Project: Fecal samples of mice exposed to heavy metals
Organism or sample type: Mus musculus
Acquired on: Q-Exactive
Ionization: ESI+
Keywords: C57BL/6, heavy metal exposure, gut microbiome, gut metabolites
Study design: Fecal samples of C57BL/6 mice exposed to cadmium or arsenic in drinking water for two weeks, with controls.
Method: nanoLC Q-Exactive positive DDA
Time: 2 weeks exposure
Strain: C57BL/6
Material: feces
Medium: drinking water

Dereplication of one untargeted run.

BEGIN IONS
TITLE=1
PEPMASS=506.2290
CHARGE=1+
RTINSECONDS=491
70.066 538 C4H8N+
84.045 95 C4H6NO+
84.081 105 C5H10N+
86.097 999 C5H12N+
102.055 306 C4H8NO2+
104.053 114 C4H10NS+
115.051 445 C4H7N2O2+
116.071 130 C5H10NO2+
130.050 143 C5H8NO3+
150.059 574 C5H12NO2S+
159.077 261 C6H11N2O3+
171.113 343 C8H15N2O2+
187.072 429 C7H11N2O4+
216.099 90 C8H14N3O4+
228.135 421 C10H18N3O3+
244.093 450 C9H14N3O5+
261.091 405
329.183 147 C14H25N4O5+ (loss of C6H11NO3S)
END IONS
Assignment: Likely formula C20H35N5O8S ([M+H]+, ion C20H36N5O8S+). Class: Polypeptides. Estimated probability 0.99.

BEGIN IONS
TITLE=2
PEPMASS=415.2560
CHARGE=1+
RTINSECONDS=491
70.066 404 C4H8N+
72.082 48 C4H10N+
84.081 41 C5H10N+
86.097 49 C5H12N+
116.071 57 C5H10NO2+
173.129 198 C8H17N2O2+
201.124 39
215.139 999 C10H19N2O3+
END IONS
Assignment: Likely formula C19H34N4O6 ([M+H]+, ion C19H35N4O6+). Class: Polypeptides. Estimated probability 0.99.
Chance of each structure for C19H34N4O6 [M+H]+: CCC(C)C(NC(=O)C(N)CO)C(=O)N1CCCC1C(=O)NC(C(=O)O)C(C)C (in silico) 8% | CC(C)CC(NC(=O)C(N)CO)C(=O)N1CCCC1C(=O)NC(C(=O)O)C(C)C (in silico) 4% | other 88%

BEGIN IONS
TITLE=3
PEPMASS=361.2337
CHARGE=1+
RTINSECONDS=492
70.066 179 C4H8N+
72.081 44 C4H10N+
84.045 26
84.081 372 C5H10N+
86.097 83 C5H12N+
110.072 29
116.071 80 C5H10NO2+
120.081 24
129.103 23
130.086 552 C6H12NO2+
147.113 33 C6H15N2O2+
172.133 127 C9H18NO2+ (loss of C8H15NO4)
232.154 184 C11H22NO4+ (loss of C6H11NO2)
284.186 24
301.212 694 C15H29N2O4+ (loss of C2H4O2)
316.212 46 C16H30NO5+ (loss of CH3NO)
343.224 21
361.233 999 C17H33N2O6+ precursor
END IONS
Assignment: Likely formula C17H32N2O6 ([M+H]+, ion C17H33N2O6+). Estimated probability 0.78.

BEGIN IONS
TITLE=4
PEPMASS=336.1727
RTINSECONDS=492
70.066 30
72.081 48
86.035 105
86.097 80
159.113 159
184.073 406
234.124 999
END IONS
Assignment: Not annotated.

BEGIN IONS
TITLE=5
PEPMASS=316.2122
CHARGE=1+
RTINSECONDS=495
62.061 42 C2H8NO+
70.066 52 C4H8N+
84.081 66 C5H10N+
86.097 43 C5H12N+
102.092 999 C5H12NO+
116.071 72 C5H10NO2+
123.117 206 C9H15+ (loss of C7H15NO5)
316.212 485 C16H30NO5+ precursor
END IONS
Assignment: Likely formula C16H29NO5 ([M+H]+, ion C16H30NO5+). Estimated probability 0.97.
Chance of each structure for C16H29NO5 [M+H]+: COC(=O)CCC(=O)OCCN1C(C)(C)CC(O)CC1(C)C 10% | CC1(C)CC(OC(=O)CCCC(=O)O)CC(C)(C)N1CCO (in silico) 4% | COC(=O)CCC(=O)OC1CC(C)(C)N(CCO)C(C)(C)C1 (in silico) 4% | other 82%

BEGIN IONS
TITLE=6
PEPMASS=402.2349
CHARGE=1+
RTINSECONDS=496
70.066 264 C4H8N+
72.082 137 C4H10N+
84.081 146 C5H10N+
86.097 269 C5H12N+
110.072 99 C5H8N3+
116.071 206 C5H10NO2+
120.081 85 C8H10N+
129.103 78 C6H13N2O+
136.076 108 C8H10NO+
142.098 216 C6H12N3O+
148.061 78 C5H10NO4+
156.077 85 C6H10N3O2+
202.108 124 C9H16NO4+
210.161 285 C11H20N3O+ (loss of C6H12N2O5)
238.155 145 C12H20N3O2+ (loss of C5H12N2O4)
255.182 125 C12H23N4O2+ (loss of C5H9NO4)
273.193 131 C12H25N4O3+ (loss of C5H7NO3)
402.236 999 C17H32N5O6+ precursor
END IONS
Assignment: Likely formula C17H31N5O6 ([M+H]+, ion C17H32N5O6+). Estimated probability 0.93.

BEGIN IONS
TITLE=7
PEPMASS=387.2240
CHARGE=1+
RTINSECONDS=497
70.066 602 C4H8N+
72.082 274 C4H10N+
74.061 298 C3H8NO+
84.045 156 C4H6NO+
84.081 327 C5H10N+
86.097 747 C5H12N+
110.072 138 C5H8N3+
116.071 999 C5H10NO2+
126.055 114 C6H8NO2+
127.087 88 C6H11N2O+
129.103 85 C6H13N2O+
130.087 129 C6H12NO2+
143.118 269 C7H15N2O+
171.113 433 C8H15N2O2+
199.108 279 C9H15N2O3+ (loss of C8H16N2O3)
217.119 288 C9H17N2O4+ (loss of C8H14N2O2)
272.161 200 C12H22N3O4+ (loss of C5H9NO2)
369.212 105
END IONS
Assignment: Likely formula C17H30N4O6 ([M+H]+, ion C17H31N4O6+). Estimated probability 0.93.

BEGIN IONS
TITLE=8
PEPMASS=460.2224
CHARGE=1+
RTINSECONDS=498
70.066 999 C4H8N+
72.082 237 C4H10N+
84.081 170 C5H10N+
86.097 278 C5H12N+
104.053 898 C4H10NS+
116.071 223 C5H10NO2+
184.109 247 C8H14N3O2+
195.077 195 C9H11N2O3+
201.106 228 C9H17N2OS+
212.103 354 C9H14N3O3+
229.100 269
249.127 223
308.107 163
326.117 521 C14H20N3O4S+ (loss of C5H14N2O2)
343.144 236 C14H23N4O4S+ (loss of C5H11NO2)
346.180 247 C15H28N3O4S+ (loss of C4H6N2O2)
384.159 219 C17H26N3O5S+ (loss of C2H8N2O)
426.170 274
END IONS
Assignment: Likely formula C19H33N5O6S ([M+H]+, ion C19H34N5O6S+). Estimated probability 0.99.
Chance of each structure for C19H33N5O6S [M+H]+: CSCCC(NC(=O)C1CCCN1C(=O)C(N)CC(N)=O)C(=O)NC(C(=O)O)C(C)C (in silico) 12% | other 88%

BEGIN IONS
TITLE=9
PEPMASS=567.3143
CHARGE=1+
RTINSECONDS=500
70.066 831 C4H8N+
116.071 170 C5H10NO2+
155.082 822 C7H11N2O2+
169.134 999 C9H17N2O+
197.129 327 C10H17N2O2+
217.119 380 C9H17N2O4+
221.092 292 C11H13N2O3+
226.155 200 C11H20N3O2+
252.135 349 C12H18N3O3+
254.150 149 C12H20N3O3+
280.166 502 C14H22N3O3+
298.177 353 C14H24N3O4+
318.145 252 C16H20N3O4+
323.208 806
337.188 206
351.203 295
389.219 256
434.241 299 C21H32N5O5+ (loss of C5H11NO3)
END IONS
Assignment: Likely formula C26H42N6O8 ([M+H]+, ion C26H43N6O8+). Estimated probability 0.99.
Chance of each structure for C26H42N6O8 [M+H]+: CC(C)C(NC(=O)C1CCCN1C(=O)CNC(=O)C1CCCN1)C(=O)NC(C(=O)N1CCCC1C(=O)O)C(C)O (in silico) 21% | other 79%

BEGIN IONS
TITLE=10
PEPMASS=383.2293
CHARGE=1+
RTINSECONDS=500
70.066 756 C4H8N+
72.082 76 C4H10N+
84.081 114 C5H10N+
86.097 132 C5H12N+
110.072 51 C5H8N3+
116.071 119 C5H10NO2+
127.087 609 C6H11N2O+
130.087 37
155.082 642 C7H11N2O2+
156.076 40 C6H10N3O2+
183.150 59 C10H19N2O+
229.155 999 C11H21N2O3+ (loss of C7H10N2O2)
252.135 71 C12H18N3O3+ (loss of C6H13NO2)
270.145 36
286.177 283 C13H24N3O4+ (loss of C5H7NO)
337.225 45 C17H29N4O3+ (loss of CH2O2)
338.208 49 C17H28N3O4+ (loss of CH3NO)
383.234 124 C18H31N4O5+ precursor
END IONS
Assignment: Likely formula C18H30N4O5 ([M+H]+, ion C18H31N4O5+). Class: Polypeptides. Estimated probability 0.94.
Chance of each structure for C18H30N4O5 [M+H]+: CC(C)CC(NC(=O)C1CCCN1C(=O)C1CCCN1C(=O)CN)C(=O)O (in silico) 10% | CCC(C)C(NC(=O)C1CCCN1C(=O)C1CCCN1C(=O)CN)C(=O)O (in silico) 6% | other 84%

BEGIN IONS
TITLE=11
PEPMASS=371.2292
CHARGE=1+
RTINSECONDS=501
70.066 606 C4H8N+
72.082 105 C4H10N+
73.048 562
84.045 35
84.081 118 C5H10N+
86.097 136 C5H12N+
91.058 655
110.072 83 C5H8N3+
116.071 121 C5H10NO2+
129.103 154 C6H13N2O+
130.087 40 C6H12NO2+
215.139 999 C10H19N2O3+ (loss of C7H12N2O2)
268.979 59
285.010 652
286.010 59
299.062 45
355.071 185
371.226 48 C17H31N4O5+ precursor
END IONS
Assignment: Likely formula C17H30N4O5 ([M+H]+, ion C17H31N4O5+). Estimated probability 0.99.

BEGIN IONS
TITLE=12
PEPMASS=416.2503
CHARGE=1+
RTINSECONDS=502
70.066 58 C4H8N+
72.082 67 C4H10N+
86.097 999 C5H12N+
116.071 40 C5H10NO2+
120.081 36
129.103 134 C6H13N2O+
136.076 56 C8H10NO+
147.077 50 C5H11N2O3+
157.097 112 C7H13N2O2+
171.113 164 C8H15N2O2+
260.161 114 C11H22N3O4+ (loss of C7H12N2O2)
END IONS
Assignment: Likely formula C18H33N5O6 ([M+H]+, ion C18H34N5O6+). Class: Polypeptides. Estimated probability 0.99.

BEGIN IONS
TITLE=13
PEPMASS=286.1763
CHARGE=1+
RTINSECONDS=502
70.066 225 C4H8N+
72.082 73 C4H10N+
84.081 112 C5H10N+
86.097 182 C5H12N+
110.072 43 C5H8N3+ (loss of C8H16O4)
116.071 999 C5H10NO2+ (loss of C8H14N2O2)
130.086 31
143.118 387 C7H15N2O+ (loss of C6H9NO3)
171.113 58 C8H15N2O2+ (loss of C5H9NO2)
241.994 44
251.176 64
269.186 69
270.170 70
END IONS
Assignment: Likely formula C13H23N3O4 ([M+H]+, ion C13H24N3O4+). Class: Carboxylic acids and derivatives. Estimated probability 0.96.
Chance of each structure for C13H23N3O4 [M+H]+: Ala-Val-Pro, CC(N)C(=O)NC(C(=O)N1CCCC1C(=O)O)C(C)C 51% | Val-Ala-Pro, CC(NC(=O)C(N)C(C)C)C(=O)N1CCCC1C(=O)O 4% | CC(C)CC(N)C(=O)NCC(=O)N1CCCC1C(=O)O 4% | other 41%

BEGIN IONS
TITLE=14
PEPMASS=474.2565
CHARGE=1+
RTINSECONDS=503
70.066 330 C4H8N+
72.082 552 C4H10N+
84.081 150 C5H10N+
86.097 395 C5H12N+
102.055 248 C4H8NO2+
115.051 387 C4H7N2O2+
116.071 161 C5H10NO2+
129.103 167 C6H13N2O+
132.102 225 C6H14NO2+
136.076 155 C8H10NO+
157.097 408 C7H13N2O2+
159.077 320 C6H11N2O3+
187.072 999 C7H11N2O4+
214.119 588 C9H16N3O3+
243.134 585 C11H19N2O4+
244.093 816 C9H14N3O5+
315.167 374 C13H23N4O5+ (loss of C7H13NO3)
343.162 286 C14H23N4O6+ (loss of C6H13NO2)
END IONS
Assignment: Likely formula C20H35N5O8 ([M+H]+, ion C20H36N5O8+). Class: Polypeptides. Estimated probability 0.97.

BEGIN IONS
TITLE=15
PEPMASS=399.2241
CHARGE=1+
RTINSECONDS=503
70.066 173 C4H8N+
72.082 53 C4H10N+
84.081 62 C5H10N+
86.097 130 C5H12N+
110.072 47 C5H8N3+
112.087 35 C5H10N3+
114.067 65 C4H8N3O+
115.087 45 C5H11N2O+
116.071 132 C5H10NO2+
129.103 36 C6H13N2O+
156.077 41 C6H10N3O2+
158.093 132 C6H12N3O2+
173.093 35 C7H13N2O3+
175.119 73 C6H15N4O2+
179.107 34 C11H15O2+
187.108 42 C8H15N2O3+
382.198 111 C18H28N3O6+ (loss of NH3)
399.224 999 C18H31N4O6+ precursor
END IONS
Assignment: Likely formula C18H30N4O6 ([M+H]+, ion C18H31N4O6+). Estimated probability 0.78.

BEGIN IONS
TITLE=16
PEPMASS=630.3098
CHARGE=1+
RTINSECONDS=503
70.066 555 C4H8N+
86.097 143 C5H12N+
116.071 50 C5H10NO2+
143.118 62 C7H15N2O+
159.077 40 C6H11N2O3+
183.113 64 C9H15N2O2+
198.088 51 C8H12N3O3+
216.098 45 C8H14N3O4+
229.094 73
245.113 999 C10H17N2O5+
255.109 339
273.120 159
284.160 86
323.172 44
340.199 265
341.181 44 C14H29O9+
358.209 126
368.194 84
END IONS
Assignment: Likely formula C26H43N7O11 ([M+H]+, ion C26H44N7O11+). Class: Polypeptides. Estimated probability 0.98.

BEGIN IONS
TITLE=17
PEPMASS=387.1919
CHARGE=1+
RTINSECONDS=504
60.082 999 C3H10N+
70.066 167 C4H8N+
84.081 110 C5H10N+
86.097 445 C5H12N+
107.050 530 C7H7O+
116.071 201 C5H10NO2+
121.065 528 C8H9O+
136.076 290 C8H10NO+
147.044 220 C9H7O2+
162.055 660 C9H8NO2+
180.066 78 C9H10NO3+
208.061 486 C10H10NO4+ (loss of C11H17NO)
222.076 674 C11H12NO4+ (loss of C10H15NO)
254.118 80 C16H16NO2+ (loss of C5H11NO3)
286.108 127 C16H16NO4+ (loss of C5H11NO)
300.124 257 C17H18NO4+ (loss of C4H9NO)
328.119 115 C18H18NO5+ (loss of C3H9N)
387.192 347 C21H27N2O5+ precursor
END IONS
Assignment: Likely formula C21H27N2O5 ([M]+, ion C21H27N2O5+). Class: Carboxylic acids and derivatives. Estimated probability 0.93.
Chance of each structure for C21H27N2O5 [M]+: C[N+](C)(C)C(Cc1ccc(O)cc1)C(=O)NC(Cc1ccc(O)cc1)C(=O)O (in silico) 22% | other 78%

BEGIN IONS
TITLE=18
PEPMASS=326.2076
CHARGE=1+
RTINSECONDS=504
70.066 868 C4H8N+
72.082 118 C4H10N+
74.061 93 C3H8NO+
84.045 76 C4H6NO+
84.081 283 C5H10N+
86.097 438 C5H12N+
88.040 58 C3H6NO2+
98.985 72
110.072 64 C5H8N3+
116.071 467 C5H10NO2+
120.081 160 C8H10N+
129.103 82 C6H13N2O+ (loss of C10H15NO3)
130.087 116 C6H12NO2+ (loss of C10H16N2O2)
132.102 51 C6H14NO2+ (loss of C10H14N2O2)
147.113 97 C6H15N2O2+ (loss of C10H13NO2)
183.149 999 C10H19N2O+ (loss of C6H9NO3)
211.145 363 C11H19N2O2+ (loss of C5H9NO2)
229.155 77 C11H21N2O3+ (loss of C5H7NO)
END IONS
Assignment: Likely formula C16H27N3O4 ([M+H]+, ion C16H28N3O4+). Estimated probability 0.93.
Chance of each structure for C16H27N3O4 [M+H]+: Pro-Ile-Pro, CCC(C)C(NC(=O)C1CCCN1)C(=O)N1CCCC1C(=O)O 21% | Pro-Leu-Pro, CC(C)CC(NC(=O)C1CCCN1)C(=O)N1CCCC1C(=O)O 7% | Ile-Pro-Pro, CCC(C)C(N)C(=O)N1CCCC1C(=O)N1CCCC1C(=O)O 4% | other 68%

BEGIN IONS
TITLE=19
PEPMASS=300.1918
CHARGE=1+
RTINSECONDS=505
70.066 936 C4H8N+
72.082 122 C4H10N+
84.045 206 C4H6NO+
84.081 507 C5H10N+
86.097 999 C5H12N+
110.072 98 C5H8N3+ (loss of C9H18O4)
116.071 260 C5H10NO2+ (loss of C9H16N2O2)
120.081 103 C8H10N+ (loss of C6H16N2O4)
123.117 156 C9H15+ (loss of C5H11N3O4)
129.103 828 C6H13N2O+ (loss of C8H13NO3)
132.102 144 C6H14NO2+ (loss of C8H12N2O2)
143.094 484
193.139 295
197.129 182 C10H17N2O2+ (loss of C4H9NO2)
202.108 132 C9H16NO4+ (loss of C5H10N2)
216.123 182 C10H18NO4+ (loss of C4H8N2)
229.155 205 C11H21N2O3+ (loss of C3H5NO)
250.155 244
END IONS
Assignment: Likely formula C14H25N3O4 ([M+H]+, ion C14H26N3O4+). Estimated probability 0.94.

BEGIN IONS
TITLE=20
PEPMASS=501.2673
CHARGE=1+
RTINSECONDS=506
70.066 281 C4H8N+
86.097 427 C5H12N+
114.067 108 C4H8N3O+
116.071 342 C5H10NO2+
143.118 184 C7H15N2O+
156.077 162 C6H10N3O2+
183.113 161 C9H15N2O2+
198.088 154 C8H12N3O3+
216.098 128 C8H14N3O4+
227.114 164
229.094 174
255.109 999
273.120 370 C10H17N4O5+
284.161 204 C13H22N3O4+
296.172 106
340.198 678
358.209 268 C15H28N5O5+ (loss of C6H9NO3)
368.193 197 C16H26N5O5+ (loss of C5H11NO3)
END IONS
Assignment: Likely formula C21H36N6O8 ([M+H]+, ion C21H37N6O8+). Class: Polypeptides. Estimated probability 0.94.

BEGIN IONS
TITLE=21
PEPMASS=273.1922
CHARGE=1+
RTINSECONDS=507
70.066 45 C4H8N+
84.081 74 C5H10N+ (loss of C7H15N3O3)
86.097 75 C5H12N+ (loss of C7H13N3O3)
100.076 71 C5H10NO+ (loss of C7H15N3O2)
116.071 33 C5H10NO2+ (loss of C7H15N3O)
141.066 23
142.098 79 C6H12N3O+ (loss of C6H13NO2)
160.108 712 C6H14N3O2+ (loss of C6H11NO)
167.155 22
168.138 67 C10H18NO+ (loss of C2H7N3O2)
210.161 36 C11H20N3O+ (loss of CH5NO2)
211.145 26
213.160 110 C11H21N2O2+ (loss of CH4N2O)
214.144 492 C11H20NO3+ (loss of CH5N3)
256.166 70 C12H22N3O3+ (loss of NH3)
273.192 999 C12H25N4O3+ precursor
END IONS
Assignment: Likely formula C12H24N4O3 ([M+H]+, ion C12H25N4O3+). Estimated probability 0.96.
Chance of each structure for C12H24N4O3 [M+H]+: CCC(C)C(NC(=O)CCCCNC(=N)N)C(=O)O (in silico) 18% | CC(C)CC(NC(=O)CCCCNC(=N)N)C(=O)O (in silico) 4% | other 78%

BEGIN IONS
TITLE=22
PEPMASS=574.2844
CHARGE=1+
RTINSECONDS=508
70.066 150 C4H8N+
72.082 148 C4H10N+
86.097 472 C5H12N+
87.056 149 C3H7N2O+
88.040 175 C3H6NO2+
141.102 62 C7H13N2O+
155.118 115 C8H15N2O+
183.113 229 C9H15N2O2+
200.140 999 C9H18N3O2+
211.108 254 C10H15N2O3+
215.103 84 C9H15N2O4+
228.135 443 C10H18N3O3+
230.077 216 C8H12N3O5+
232.130 60 C9H18N3O4+
266.114 101 C12H16N3O4+
284.125 265 C12H18N3O5+
326.136 79 C14H20N3O6+
343.162 105
END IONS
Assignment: Likely formula C23H39N7O10 ([M+H]+, ion C23H40N7O10+). Class: Carboxylic acids and derivatives. Estimated probability 0.94.

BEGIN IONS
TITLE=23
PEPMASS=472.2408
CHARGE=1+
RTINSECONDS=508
70.066 999 C4H8N+
72.082 98 C4H10N+
84.081 112 C5H10N+
86.097 340 C5H12N+
87.056 60 C3H7N2O+
110.072 66 C5H8N3+
114.067 62 C4H8N3O+
116.071 186 C5H10NO2+
143.118 125 C7H15N2O+
166.061 181 C7H8N3O2+
185.092 149 C8H13N2O3+
201.124 75 C9H17N2O3+
205.082 76 C7H13N2O5+
213.087 380 C9H13N2O4+
216.098 154 C8H14N3O4+
226.083 86 C9H12N3O4+
244.093 218 C9H14N3O5+
302.135 359 C12H20N3O6+ (loss of C8H14N2O2)
END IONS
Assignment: Likely formula C20H33N5O8 ([M+H]+, ion C20H34N5O8+). Estimated probability 0.98.

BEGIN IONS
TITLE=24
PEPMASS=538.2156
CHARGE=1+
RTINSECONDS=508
70.066 747 C4H8N+
72.082 326 C4H10N+
84.045 477 C4H6NO+
84.081 351 C5H10N+
86.097 420 C5H12N+
87.056 376 C3H7N2O+
102.056 999 C4H8NO2+
116.071 358 C5H10NO2+
120.081 479 C8H10N+
136.076 496 C8H10NO+
166.087 839 C9H12NO2+
199.072 446 C8H11N2O4+
216.098 896 C8H14N3O4+
226.083 460 C9H12N3O4+
227.067 326 C9H11N2O5+
231.114 464 C13H15N2O2+
244.093 664 C9H14N3O5+
277.119 767 C14H17N2O4+
END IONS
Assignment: Likely formula C23H31N5O10 ([M+H]+, ion C23H32N5O10+). Class: Polypeptides. Estimated probability 0.99.
Chance of each structure for C23H31N5O10 [M+H]+: NC(=O)CC(N)C(=O)NC(CCC(=O)O)C(=O)NC(CCC(=O)O)C(=O)NC(Cc1ccccc1)C(=O)O (in silico) 12% | other 88%

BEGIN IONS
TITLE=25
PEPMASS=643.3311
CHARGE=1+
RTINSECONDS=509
70.066 535 C4H8N+
86.097 86 C5H12N+
106.050 61 C3H8NO3+
110.072 30
171.113 126 C8H15N2O2+
181.097 73 C9H13N2O2+
199.108 434 C9H15N2O3+
209.092 36
219.134 88 C9H19N2O4+
227.103 999 C10H15N2O4+
243.134 36
328.151 47 C14H22N3O6+
338.135 34
340.187 299 C16H26N3O5+
425.204 41
427.220 35
445.230 162 C19H33N4O8+ (loss of C9H14N2O3)
END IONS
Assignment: Likely formula C28H46N6O11 ([M+H]+, ion C28H47N6O11+). Class: Polypeptides. Estimated probability 0.99.

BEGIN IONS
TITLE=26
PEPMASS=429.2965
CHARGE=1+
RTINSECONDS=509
70.066 999 C4H8N+
72.082 714 C4H10N+
84.081 319 C5H10N+
86.097 457 C5H12N+
110.072 147
114.067 463
116.071 386 C5H10NO2+
149.075 160
179.031 151 C4H7N2O6+
183.150 326 C10H19N2O+
211.145 305 C11H19N2O2+
215.140 120 C10H19N2O3+
300.051 364
358.238 204 C22H32NO3+ (loss of H9NO3)
375.265 620 C22H35N2O3+ (loss of 3 H2O)
393.276 390 C22H37N2O4+ (loss of 2 H2O)
411.286 643 C22H39N2O5+ (loss of H2O)
429.296 247 C22H41N2O6+ precursor
END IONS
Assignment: Likely formula C22H40N2O6 ([M+H]+, ion C22H41N2O6+). Estimated probability 0.78.

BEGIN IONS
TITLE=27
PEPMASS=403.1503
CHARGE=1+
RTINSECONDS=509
70.066 431 C4H8N+
72.082 261 C4H10N+
84.045 96 C4H6NO+
84.081 201 C5H10N+
86.097 258 C5H12N+
102.055 90 C4H8NO2+
110.072 116
116.071 274 C5H10NO2+
130.087 98 C6H12NO2+
156.077 204
162.055 109 C9H8NO2+
207.053 109 C10H9NO4+•
254.118 217 C16H16NO2+ (loss of C4H7NO5)
269.129 645 C16H17N2O2+ (loss of C4H6O5)
298.108 202 C17H16NO4+ (loss of C3H7NO3)
311.140 291 C18H19N2O3+ (loss of C2H4O4)
315.135 649 C17H19N2O4+ (loss of C3H4O3)
357.145 999 C19H21N2O5+ (loss of CH2O2)
END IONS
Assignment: Likely formula C20H22N2O7 ([M+H]+, ion C20H23N2O7+). Class: Carboxylic acids and derivatives. Estimated probability 0.94.

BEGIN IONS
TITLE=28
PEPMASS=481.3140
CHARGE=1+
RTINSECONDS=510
70.066 210 C4H8N+
72.082 67 C4H10N+
84.081 61 C5H10N+
86.097 109 C5H12N+
110.072 659 C5H8N3+
116.071 129 C5H10NO2+
136.076 60 C8H10NO+
138.066 114 C6H8N3O+
164.119 88 C9H14N3+
185.165 71 C10H21N2O+
209.140 999
213.160 52 C11H21N2O2+
223.156 223
237.135 783 C11H17N4O2+
251.151 184 C12H19N4O2+
332.209 335 C17H26N5O2+ (loss of C6H15NO3)
350.219 69 C17H28N5O3+ (loss of C6H13NO2)
447.236 98
END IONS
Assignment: Likely formula C23H40N6O5 ([M+H]+, ion C23H41N6O5+). Class: Polypeptides. Estimated probability 0.95.

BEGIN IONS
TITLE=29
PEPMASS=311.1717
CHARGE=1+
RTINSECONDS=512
70.066 223 C4H8N+
72.082 116 C4H10N+
84.081 256 C5H10N+
86.097 129 C5H12N+
110.072 86 C5H8N3+
116.071 178 C5H10NO2+ (loss of C9H13N3O2)
120.081 46 C8H10N+ (loss of C6H13N3O4)
130.087 87 C6H12NO2+ (loss of C8H11N3O2)
151.087 141 C8H11N2O+ (loss of C6H12N2O3)
152.071 155 C8H10NO2+ (loss of C6H13N3O2)
156.077 48 C6H10N3O2+ (loss of C8H13NO2)
166.098 63 C8H12N3O+ (loss of C6H11NO3)
177.066 378 C9H9N2O2+ (loss of C5H14N2O2)
194.093 277 C9H12N3O2+ (loss of C5H11NO2)
248.140 833 C13H18N3O2+ (loss of CH5NO2)
276.135 117 C14H18N3O3+ (loss of H2O + NH3)
293.150 63
294.145 999 C14H20N3O4+ (loss of NH3)
END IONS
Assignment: Composition C14H23N4O4+; not identified further. Estimated probability 0.98.
